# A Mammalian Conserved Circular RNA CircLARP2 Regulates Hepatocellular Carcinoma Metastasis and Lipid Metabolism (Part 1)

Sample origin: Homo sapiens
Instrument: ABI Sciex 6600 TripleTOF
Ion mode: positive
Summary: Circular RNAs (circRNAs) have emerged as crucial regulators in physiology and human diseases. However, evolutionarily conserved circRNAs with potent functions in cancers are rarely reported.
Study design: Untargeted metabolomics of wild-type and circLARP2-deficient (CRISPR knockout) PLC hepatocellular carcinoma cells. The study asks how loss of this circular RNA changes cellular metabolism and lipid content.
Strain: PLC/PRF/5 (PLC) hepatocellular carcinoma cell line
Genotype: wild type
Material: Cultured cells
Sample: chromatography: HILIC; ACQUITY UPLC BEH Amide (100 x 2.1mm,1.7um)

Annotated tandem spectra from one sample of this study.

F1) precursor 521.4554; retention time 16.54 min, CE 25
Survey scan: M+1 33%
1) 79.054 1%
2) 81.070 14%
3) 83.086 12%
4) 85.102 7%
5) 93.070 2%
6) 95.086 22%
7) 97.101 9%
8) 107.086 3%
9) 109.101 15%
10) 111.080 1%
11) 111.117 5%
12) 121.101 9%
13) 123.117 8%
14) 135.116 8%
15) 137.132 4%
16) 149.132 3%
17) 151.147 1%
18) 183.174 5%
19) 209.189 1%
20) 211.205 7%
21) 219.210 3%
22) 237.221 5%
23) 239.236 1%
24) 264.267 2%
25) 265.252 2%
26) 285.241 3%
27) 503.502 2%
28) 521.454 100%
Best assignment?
Composition C33H61O4+; not identified further. Class: Glycerolipids.
Annotated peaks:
79.054 C6H7+
81.070 C6H9+
83.086 C6H11+
85.102 C6H13+
93.070 C7H9+
95.086 C7H11+
97.101 C7H13+
107.086 C8H11+
109.101 C8H13+
111.080 C7H11O+
111.117 C8H15+
121.101 C9H13+
123.117 C9H15+
135.116 C10H15+
137.132 C10H17+
149.132 C11H17+
151.147 C11H19+
183.174 C12H23O+
209.189 C14H25O+
211.205 C14H27O+
219.210 C16H27+
237.221 C16H29O+
521.454 C33H61O4+ (precursor)

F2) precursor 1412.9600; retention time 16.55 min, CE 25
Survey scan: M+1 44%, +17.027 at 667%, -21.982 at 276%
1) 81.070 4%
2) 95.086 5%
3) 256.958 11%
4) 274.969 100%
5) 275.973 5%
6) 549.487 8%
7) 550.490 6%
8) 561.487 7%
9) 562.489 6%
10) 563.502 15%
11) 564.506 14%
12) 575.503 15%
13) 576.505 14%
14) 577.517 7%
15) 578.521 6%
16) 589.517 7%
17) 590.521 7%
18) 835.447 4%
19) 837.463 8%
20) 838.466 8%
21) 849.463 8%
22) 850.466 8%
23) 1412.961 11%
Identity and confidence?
Unknown.

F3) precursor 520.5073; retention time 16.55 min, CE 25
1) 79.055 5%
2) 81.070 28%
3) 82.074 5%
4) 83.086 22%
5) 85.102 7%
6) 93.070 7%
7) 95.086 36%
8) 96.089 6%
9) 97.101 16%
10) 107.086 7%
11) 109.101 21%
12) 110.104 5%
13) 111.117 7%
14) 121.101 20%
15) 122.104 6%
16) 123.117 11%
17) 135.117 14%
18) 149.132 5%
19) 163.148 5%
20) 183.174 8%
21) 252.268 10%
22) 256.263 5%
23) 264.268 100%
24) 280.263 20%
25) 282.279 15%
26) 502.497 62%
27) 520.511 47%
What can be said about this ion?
Likely formula C34H67NO3 ([M+H-H2O]+, ion C34H66NO2+). Class: Sphingolipids.
Annotated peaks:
79.055 C6H7+
81.070 C6H9+
83.086 C6H11+
85.102 C6H13+
93.070 C7H9+
95.086 C7H11+
97.101 C7H13+
107.086 C8H11+
109.101 C8H13+
111.117 C8H15+
121.101 C9H13+
123.117 C9H15+
135.117 C10H15+
149.132 C11H17+
163.148 C12H19+
183.174 C12H23O+
252.268 C17H34N+
256.263 C16H34NO+
264.268 C18H34N+
280.263 C18H34NO+
282.279 C18H36NO+
502.497 C34H64NO+ loss of H2O
520.511 C34H66NO2+ (precursor)

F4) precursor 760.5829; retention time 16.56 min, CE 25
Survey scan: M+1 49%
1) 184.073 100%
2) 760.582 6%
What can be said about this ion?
Likely formula C42H82NO8P ([M+H]+, ion C42H83NO8P+). Class: Glycerophospholipids.
Annotated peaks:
184.073 C5H15NO4P+
760.582 C42H83NO8P+ (precursor)

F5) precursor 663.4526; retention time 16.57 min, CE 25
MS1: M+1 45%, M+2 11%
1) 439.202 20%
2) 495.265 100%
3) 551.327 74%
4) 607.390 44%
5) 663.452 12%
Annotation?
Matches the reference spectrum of Tris(2,4-di-tert-butylphenyl)phosphate. Formula C42H63O4P, ion [M+H]+, structure c1(C(C)(C)C)cc(C(C)(C)C)ccc1OP(=O)(Oc1ccc(C(C)(C)C)cc1C(C)(C)C)Oc1ccc(C(C)(C)C)cc1C(C)(C)C.
Annotated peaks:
439.202 C26H32O4P+
495.265 C30H40O4P+
551.327 C34H48O4P+
607.390 C38H56O4P+ loss of C4H8
663.452 C42H64O4P+ (precursor)
